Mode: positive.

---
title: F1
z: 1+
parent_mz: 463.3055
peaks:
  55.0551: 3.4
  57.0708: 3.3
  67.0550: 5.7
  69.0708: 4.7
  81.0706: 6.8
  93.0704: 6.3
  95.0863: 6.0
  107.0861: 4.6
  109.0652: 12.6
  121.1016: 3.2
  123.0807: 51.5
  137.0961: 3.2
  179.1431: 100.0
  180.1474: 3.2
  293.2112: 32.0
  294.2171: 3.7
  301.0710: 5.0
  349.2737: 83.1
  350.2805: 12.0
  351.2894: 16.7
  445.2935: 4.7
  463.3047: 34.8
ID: Ion formula C27H43O6+; adduct and structure open. Likely class: Fatty Acyls. Confidence 0.96. CE 27.5.
Annotated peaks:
m/z 67.0550 C5H7+
m/z 69.0708 C5H9+
m/z 81.0706 C6H9+
m/z 93.0704 C7H9+
m/z 95.0863 C7H11+
m/z 107.0861 C8H11+
m/z 109.0652 C7H9O+
m/z 123.0807 C8H11O+
m/z 179.1431 C12H19O+
m/z 293.2112 C18H29O3+
m/z 349.2737 C22H37O3+
m/z 351.2894 C22H39O3+
m/z 463.3047 C27H43O6+ precursor

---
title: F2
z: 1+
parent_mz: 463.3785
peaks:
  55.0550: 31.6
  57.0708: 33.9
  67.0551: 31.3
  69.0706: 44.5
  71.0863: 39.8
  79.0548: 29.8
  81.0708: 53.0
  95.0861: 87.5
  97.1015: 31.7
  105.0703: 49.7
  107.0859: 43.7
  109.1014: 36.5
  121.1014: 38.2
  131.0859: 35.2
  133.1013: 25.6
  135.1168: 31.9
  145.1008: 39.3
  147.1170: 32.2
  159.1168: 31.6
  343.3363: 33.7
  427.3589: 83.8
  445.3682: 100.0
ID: C29H51O4+; most likely C29H50O4 as [M+H]+. No structure assigned. Confidence 0.81. CE 27.5.
Annotated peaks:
m/z 55.0550 C4H7+
m/z 57.0708 C4H9+
m/z 67.0551 C5H7+
m/z 69.0706 C5H9+
m/z 71.0863 C5H11+
m/z 79.0548 C6H7+
m/z 81.0708 C6H9+
m/z 95.0861 C7H11+
m/z 97.1015 C7H13+
m/z 105.0703 C8H9+
m/z 107.0859 C8H11+
m/z 109.1014 C8H13+
m/z 121.1014 C9H13+
m/z 131.0859 C10H11+
m/z 133.1013 C10H13+
m/z 135.1168 C10H15+
m/z 145.1008 C11H13+
m/z 147.1170 C11H15+
m/z 159.1168 C12H15+
m/z 343.3363 C25H43+
m/z 427.3589 C29H47O2+ (loss of 2 H2O)
m/z 445.3682 C29H49O3+ (loss of H2O)

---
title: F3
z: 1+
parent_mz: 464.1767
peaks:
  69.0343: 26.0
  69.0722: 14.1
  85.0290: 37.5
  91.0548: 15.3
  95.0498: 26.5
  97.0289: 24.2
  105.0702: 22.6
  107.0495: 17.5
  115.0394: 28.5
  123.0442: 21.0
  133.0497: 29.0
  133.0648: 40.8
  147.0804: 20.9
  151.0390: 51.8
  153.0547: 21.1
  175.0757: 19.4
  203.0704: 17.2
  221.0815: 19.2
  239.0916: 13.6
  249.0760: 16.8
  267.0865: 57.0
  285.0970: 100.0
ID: C19H30NO12+; most likely C19H26O12 as [M+NH4]+. No structure assigned. Confidence 0.99. CE 27.5.
Annotated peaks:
m/z 69.0343 C4H5O+
m/z 85.0290 C4H5O2+
m/z 91.0548 C7H7+
m/z 95.0498 C6H7O+
m/z 97.0289 C5H5O2+
m/z 105.0702 C8H9+
m/z 107.0495 C7H7O+
m/z 115.0394 C5H7O3+
m/z 123.0442 C7H7O2+
m/z 133.0497 C5H9O4+
m/z 133.0648 C9H9O+
m/z 147.0804 C10H11O+
m/z 151.0390 C8H7O3+
m/z 153.0547 C8H9O3+
m/z 175.0757 C11H11O2+
m/z 203.0704 C12H11O3+
m/z 221.0815 C12H13O4+
m/z 239.0916 C12H15O5+
m/z 249.0760 C13H13O5+
m/z 267.0865 C13H15O6+
m/z 285.0970 C13H17O7+

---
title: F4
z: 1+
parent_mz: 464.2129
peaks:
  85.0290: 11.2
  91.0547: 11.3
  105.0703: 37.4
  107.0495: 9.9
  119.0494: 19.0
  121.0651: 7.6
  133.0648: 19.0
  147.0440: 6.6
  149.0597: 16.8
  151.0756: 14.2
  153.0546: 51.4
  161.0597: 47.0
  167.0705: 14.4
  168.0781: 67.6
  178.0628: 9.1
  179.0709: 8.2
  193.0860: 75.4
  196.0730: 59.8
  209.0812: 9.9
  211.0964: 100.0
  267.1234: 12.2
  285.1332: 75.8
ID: Ion formula C20H34NO11+; adduct and structure open. Confidence 0.98. CE 27.5.
Annotated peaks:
m/z 85.0290 C4H5O2+
m/z 91.0547 C7H7+
m/z 105.0703 C8H9+
m/z 107.0495 C7H7O+
m/z 119.0494 C8H7O+
m/z 121.0651 C8H9O+
m/z 133.0648 C9H9O+
m/z 147.0440 C9H7O2+
m/z 149.0597 C9H9O2+
m/z 151.0756 C9H11O2+
m/z 153.0546 C8H9O3+
m/z 161.0597 C10H9O2+
m/z 167.0705 C9H11O3+
m/z 168.0781 C9H12O3+•
m/z 179.0709 C10H11O3+
m/z 193.0860 C11H13O3+
m/z 196.0730 C10H12O4+•
m/z 209.0812 C11H13O4+
m/z 211.0964 C11H15O4+
m/z 267.1234 C14H19O5+
m/z 285.1332 C14H21O6+

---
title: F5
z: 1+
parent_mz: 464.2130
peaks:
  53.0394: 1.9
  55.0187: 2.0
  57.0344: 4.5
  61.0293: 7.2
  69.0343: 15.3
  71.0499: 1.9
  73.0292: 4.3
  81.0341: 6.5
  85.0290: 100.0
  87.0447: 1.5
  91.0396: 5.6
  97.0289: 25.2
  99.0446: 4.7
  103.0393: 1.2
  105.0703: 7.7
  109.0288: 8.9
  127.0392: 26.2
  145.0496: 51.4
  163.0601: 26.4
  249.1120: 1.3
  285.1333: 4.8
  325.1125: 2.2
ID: C20H34NO11+; most likely C20H30O11 as [M+NH4]+. No structure assigned. Confidence 0.99. CE 27.5.
Annotated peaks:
m/z 57.0344 C3H5O+
m/z 61.0293 C2H5O2+
m/z 69.0343 C4H5O+
m/z 73.0292 C3H5O2+
m/z 81.0341 C5H5O+
m/z 85.0290 C4H5O2+
m/z 91.0396 C3H7O3+
m/z 97.0289 C5H5O2+
m/z 99.0446 C5H7O2+
m/z 105.0703 C8H9+
m/z 109.0288 C6H5O2+
m/z 127.0392 C6H7O3+
m/z 145.0496 C6H9O4+
m/z 163.0601 C6H11O5+
m/z 285.1333 C14H21O6+
Chance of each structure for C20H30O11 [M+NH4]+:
OCC1OC(OCC2OC(OCCc3ccccc3)C(O)C(O)C2O)C(O)C(O)C1O: 0.13
Phenethyl sophoroside, OCC1OC(OC2C(OCCc3ccccc3)OC(CO)C(O)C2O)C(O)C(O)C1O: 0.07
something else: 0.80

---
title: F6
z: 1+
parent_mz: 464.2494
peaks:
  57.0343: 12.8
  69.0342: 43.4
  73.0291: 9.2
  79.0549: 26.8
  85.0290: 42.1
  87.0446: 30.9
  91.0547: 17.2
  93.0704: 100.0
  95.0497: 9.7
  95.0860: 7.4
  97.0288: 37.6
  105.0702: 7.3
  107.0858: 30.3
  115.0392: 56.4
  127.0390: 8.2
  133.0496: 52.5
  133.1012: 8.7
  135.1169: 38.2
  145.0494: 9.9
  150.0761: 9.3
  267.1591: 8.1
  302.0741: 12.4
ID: [M+NH4]+ of C21H34O10; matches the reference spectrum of O1C(COC2OCC(O)(CO)C2O)C(O)C(O)C(O)C1OCC1=CCC2CC1C2(C)C. A positional isomer or stereoisomer could give the same spectrum. CE 27.5.
Annotated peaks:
m/z 57.0343 C3H5O+
m/z 69.0342 C4H5O+
m/z 73.0291 C3H5O2+
m/z 79.0549 C6H7+
m/z 85.0290 C4H5O2+
m/z 87.0446 C4H7O2+
m/z 91.0547 C7H7+
m/z 93.0704 C7H9+
m/z 95.0497 C6H7O+
m/z 95.0860 C7H11+
m/z 97.0288 C5H5O2+
m/z 105.0702 C8H9+
m/z 107.0858 C8H11+
m/z 115.0392 C5H7O3+
m/z 127.0390 C6H7O3+
m/z 133.0496 C5H9O4+
m/z 133.1012 C10H13+
m/z 135.1169 C10H15+
m/z 145.0494 C6H9O4+
m/z 150.0761 C5H12NO4+

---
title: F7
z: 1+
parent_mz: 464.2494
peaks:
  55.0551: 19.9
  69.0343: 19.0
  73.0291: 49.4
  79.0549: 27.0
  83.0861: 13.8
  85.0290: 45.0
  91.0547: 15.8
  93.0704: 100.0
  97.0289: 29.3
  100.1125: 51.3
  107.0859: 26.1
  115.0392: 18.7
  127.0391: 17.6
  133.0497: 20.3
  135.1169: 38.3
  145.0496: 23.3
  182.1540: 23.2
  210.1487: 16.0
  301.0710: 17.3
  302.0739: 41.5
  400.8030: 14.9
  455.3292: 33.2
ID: Ion formula C21H38NO10+; adduct and structure open. Confidence 1.00. CE 27.5.
Annotated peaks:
m/z 55.0551 C4H7+
m/z 69.0343 C4H5O+
m/z 73.0291 C3H5O2+
m/z 79.0549 C6H7+
m/z 83.0861 C6H11+
m/z 85.0290 C4H5O2+
m/z 91.0547 C7H7+
m/z 93.0704 C7H9+
m/z 97.0289 C5H5O2+
m/z 107.0859 C8H11+
m/z 115.0392 C5H7O3+
m/z 127.0391 C6H7O3+
m/z 133.0497 C5H9O4+
m/z 135.1169 C10H15+
m/z 145.0496 C6H9O4+
m/z 182.1540 C11H20NO+
m/z 210.1487 C12H20NO2+

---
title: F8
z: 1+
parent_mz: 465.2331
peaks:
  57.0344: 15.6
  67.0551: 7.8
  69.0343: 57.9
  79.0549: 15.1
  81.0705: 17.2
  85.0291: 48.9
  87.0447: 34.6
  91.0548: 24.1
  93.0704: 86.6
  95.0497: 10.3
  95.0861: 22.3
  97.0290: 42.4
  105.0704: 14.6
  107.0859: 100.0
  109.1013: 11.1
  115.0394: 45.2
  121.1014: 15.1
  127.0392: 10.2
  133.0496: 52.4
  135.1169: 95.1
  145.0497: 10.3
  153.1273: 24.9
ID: C21H37O11+; most likely C21H36O11 as [M+H]+. No structure assigned. Confidence 0.85. CE 27.5.
Annotated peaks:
m/z 57.0344 C3H5O+
m/z 67.0551 C5H7+
m/z 69.0343 C4H5O+
m/z 79.0549 C6H7+
m/z 81.0705 C6H9+
m/z 85.0291 C4H5O2+
m/z 87.0447 C4H7O2+
m/z 91.0548 C7H7+
m/z 93.0704 C7H9+
m/z 95.0497 C6H7O+
m/z 95.0861 C7H11+
m/z 97.0290 C5H5O2+
m/z 105.0704 C8H9+
m/z 107.0859 C8H11+
m/z 109.1013 C8H13+
m/z 115.0394 C5H7O3+
m/z 121.1014 C9H13+
m/z 127.0392 C6H7O3+
m/z 133.0496 C5H9O4+
m/z 135.1169 C10H15+
m/z 145.0497 C6H9O4+
m/z 153.1273 C10H17O+
